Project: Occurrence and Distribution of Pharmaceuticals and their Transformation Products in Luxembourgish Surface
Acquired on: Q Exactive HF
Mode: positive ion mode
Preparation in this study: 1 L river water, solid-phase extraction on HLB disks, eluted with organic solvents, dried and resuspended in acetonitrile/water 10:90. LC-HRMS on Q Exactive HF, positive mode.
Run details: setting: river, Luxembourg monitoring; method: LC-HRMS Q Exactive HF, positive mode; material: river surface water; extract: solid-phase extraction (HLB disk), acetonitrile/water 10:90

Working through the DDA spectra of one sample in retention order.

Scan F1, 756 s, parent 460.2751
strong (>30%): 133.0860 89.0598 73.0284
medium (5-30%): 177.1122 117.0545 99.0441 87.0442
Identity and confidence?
C19H42NO11+; most likely C19H38O11 as [M+NH4]+. No structure assigned. Class: Carboxylic acids and derivatives. Estimated probability 0.96.
Peak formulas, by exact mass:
- 73.0284 C3H5O2+
- 87.0442 C4H7O2+
- 89.0598 C4H9O2+
- 99.0441 C5H7O2+
- 117.0545 C5H9O3+
- 133.0860 C6H13O3+
- 177.1122 C8H17O4+
Chance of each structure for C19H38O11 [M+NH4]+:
- O=COCCOCCOCCOCCOCCOCCOCCOCCOCCO (in silico) 0.21
- not listed 0.79

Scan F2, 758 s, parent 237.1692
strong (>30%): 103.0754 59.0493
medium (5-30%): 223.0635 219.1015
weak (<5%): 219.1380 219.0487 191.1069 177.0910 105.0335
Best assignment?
C11H25O5+; most likely C11H24O5 as [M+H]+. No structure assigned. Class: Organooxygen compounds. Estimated probability 0.94.
Peak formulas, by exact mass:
- 59.0493 C3H7O+ (C8H18O4 lost)
- 103.0754 C5H11O2+ (C6H14O3 lost)

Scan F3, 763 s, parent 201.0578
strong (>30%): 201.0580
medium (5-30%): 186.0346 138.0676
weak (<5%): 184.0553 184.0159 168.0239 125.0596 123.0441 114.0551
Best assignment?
C9H13O3S+; most likely C9H12O3S as [M+H]+. No structure assigned. Estimated probability 0.95.
Peak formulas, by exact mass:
- 123.0441 C7H7O2+ (C2H6OS lost)
- 125.0596 C7H9O2+ (C2H4OS lost)
- 138.0676 C8H10O2+•
- 184.0553 C9H12O2S+•
- 186.0346 C8H10O3S+•
- 201.0580 C9H13O3S+ (precursor)

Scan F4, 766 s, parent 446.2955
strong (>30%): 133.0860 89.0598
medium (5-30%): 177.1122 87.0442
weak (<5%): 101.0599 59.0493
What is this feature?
C19H44NO10+; most likely C19H40O10 as [M+NH4]+. No structure assigned. Class: Organooxygen compounds. Estimated probability 0.98.
Peak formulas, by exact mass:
- 59.0493 C3H7O+
- 87.0442 C4H7O2+
- 89.0598 C4H9O2+
- 101.0599 C5H9O2+
- 133.0860 C6H13O3+
- 177.1122 C8H17O4+
Chance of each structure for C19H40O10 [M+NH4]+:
- CC(O)COCCOCCOCCOCCOCCOCCOCCOCCO 0.27
- CC(CO)OCCOCCOCCOCCOCCOCCOCCOCCO (in silico) 0.09
- nonaethylene glycol monomethyl ether, COCCOCCOCCOCCOCCOCCOCCOCCOCCO 0.07
- OCCCOCCOCCOCCOCCOCCOCCOCCOCCO (in silico) 0.04
- not listed 0.53

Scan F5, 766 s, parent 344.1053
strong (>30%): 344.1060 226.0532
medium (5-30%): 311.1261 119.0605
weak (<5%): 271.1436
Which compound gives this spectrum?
C17H18N3O3S+; most likely C17H17N3O3S as [M+H]+. No structure assigned. Class: Benzimidazoles. Estimated probability 0.99.
Peak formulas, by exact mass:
- 119.0605 C7H7N2+
- 226.0532 C10H12NO3S+ (C7H6N2 lost)
- 311.1261 C17H17N3O3+•
- 344.1060 C17H18N3O3S+ (precursor)
Chance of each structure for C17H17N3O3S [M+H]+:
- Cc1c(OCCC(=O)O)ccnc1CSc1nc2ccccc2[nH]1 (in silico) 0.22
- not listed 0.78

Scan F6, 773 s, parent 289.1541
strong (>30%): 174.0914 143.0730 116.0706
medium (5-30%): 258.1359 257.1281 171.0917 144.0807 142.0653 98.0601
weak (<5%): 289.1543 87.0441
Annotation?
C16H21N2O3+; most likely C16H20N2O3 as [M+H]+. No structure assigned. Class: Indoles and derivatives. Estimated probability 0.94.
Peak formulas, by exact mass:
- 87.0441 C4H7O2+
- 98.0601 C5H8NO+ (C11H13NO2 lost)
- 116.0706 C5H10NO2+ (C11H11NO lost)
- 142.0653 C10H8N+ (C6H13NO3 lost)
- 143.0730 C10H9N+•
- 144.0807 C10H10N+ (C6H11NO3 lost)
- 171.0917 C11H11N2+ (C5H10O3 lost)
- 174.0914 C11H12NO+ (C5H9NO2 lost)
- 257.1281 C15H17N2O2+ (CH4O lost)
- 289.1543 C16H21N2O3+ (precursor)

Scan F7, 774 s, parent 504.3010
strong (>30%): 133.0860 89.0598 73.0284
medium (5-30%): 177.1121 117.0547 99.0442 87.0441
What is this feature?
C21H46NO12+; most likely C21H42O12 as [M+NH4]+. No structure assigned. Class: Carboxylic acids and derivatives. Estimated probability 0.93.
Peak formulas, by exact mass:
- 73.0284 C3H5O2+
- 87.0441 C4H7O2+
- 89.0598 C4H9O2+
- 99.0442 C5H7O2+
- 117.0547 C5H9O3+
- 133.0860 C6H13O3+
- 177.1121 C8H17O4+

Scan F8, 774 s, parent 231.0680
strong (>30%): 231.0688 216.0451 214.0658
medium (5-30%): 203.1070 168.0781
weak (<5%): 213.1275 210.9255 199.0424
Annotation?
C10H15O4S+; most likely C10H14O4S as [M+H]+. No structure assigned. Estimated probability 0.96.
Peak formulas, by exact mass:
- 168.0781 C9H12O3+•
- 199.0424 C9H11O3S+ (CH4O lost)
- 214.0658 C10H14O3S+•
- 216.0451 C9H12O4S+•
- 231.0688 C10H15O4S+ (precursor)
Chance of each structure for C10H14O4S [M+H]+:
- 1,2,3-trimethoxy-5-methylsulfinylbenzene, COc1cc(S(C)=O)cc(OC)c1OC 0.14
- COc1cc(OC)c([S+](C)[O-])cc1OC (in silico) 0.09
- COc1cc([S+](C)[O-])c(C)c(O)c1OC (in silico) 0.03
- not listed 0.74

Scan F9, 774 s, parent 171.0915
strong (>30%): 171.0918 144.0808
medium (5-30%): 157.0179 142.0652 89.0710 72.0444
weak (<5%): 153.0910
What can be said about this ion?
C11H11N2+; most likely C11H10N2 as [M+H]+. No structure assigned. Estimated probability 0.98.
Peak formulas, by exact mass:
- 142.0652 C10H8N+ (CH3N lost)
- 144.0808 C10H10N+ (HCN lost)
- 171.0918 C11H11N2+ (precursor)

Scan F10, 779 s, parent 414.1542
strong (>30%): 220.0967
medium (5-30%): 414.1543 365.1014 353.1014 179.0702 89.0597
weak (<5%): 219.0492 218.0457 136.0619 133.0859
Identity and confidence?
Neutral formula C22H23NO7 ([M+H]+); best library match Noscapine, SMILES COc1ccc2c(c1OC)C(=O)OC2C1c2c(cc3c(c2OC)OCO3)CCN1C. (Phthalide isoquinolines).
Peak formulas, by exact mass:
- 179.0702 C10H11O3+
- 220.0967 C12H14NO3+ (*C1c2c(cc3c(c2OC)OCO3)CCN1C)
- 353.1014 C20H17O6+ (C2H7NO lost)
- 365.1014 C21H17O6+ (CH7NO lost)
- 414.1543 C22H24NO7+ (precursor)

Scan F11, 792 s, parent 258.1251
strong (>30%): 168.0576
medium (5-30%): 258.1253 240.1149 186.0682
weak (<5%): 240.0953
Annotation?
C13H21ClNO2+; most likely C13H20ClNO2 as [M+H]+. No structure assigned. Class: Benzene and substituted derivatives. Estimated probability 0.96.
Peak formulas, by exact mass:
- 168.0576 C9H11ClN+ (C4H10O2 lost)
- 186.0682 C9H13ClNO+ (C4H8O lost)
- 240.1149 C13H19ClNO+ (H2O lost)
- 258.1253 C13H21ClNO2+ (precursor)
Chance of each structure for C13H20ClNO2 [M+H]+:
- CC(NC(C)(C)CO)C(O)c1ccc(Cl)cc1 0.15
- CC(NC(C)(C)CO)C(O)c1cccc(Cl)c1 0.13
- not listed 0.72

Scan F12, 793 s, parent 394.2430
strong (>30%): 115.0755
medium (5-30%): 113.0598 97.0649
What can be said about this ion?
C18H36NO8+; most likely C18H32O8 as [M+NH4]+. No structure assigned. Estimated probability 0.99.
Peak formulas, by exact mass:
- 97.0649 C6H9O+
- 113.0598 C6H9O2+
- 115.0755 C6H11O2+
Chance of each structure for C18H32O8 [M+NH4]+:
- CC1OC(OC2CCC(OC3C(O)CC(O)OC3C)OC2C)CCC1O 0.11
- not listed 0.89
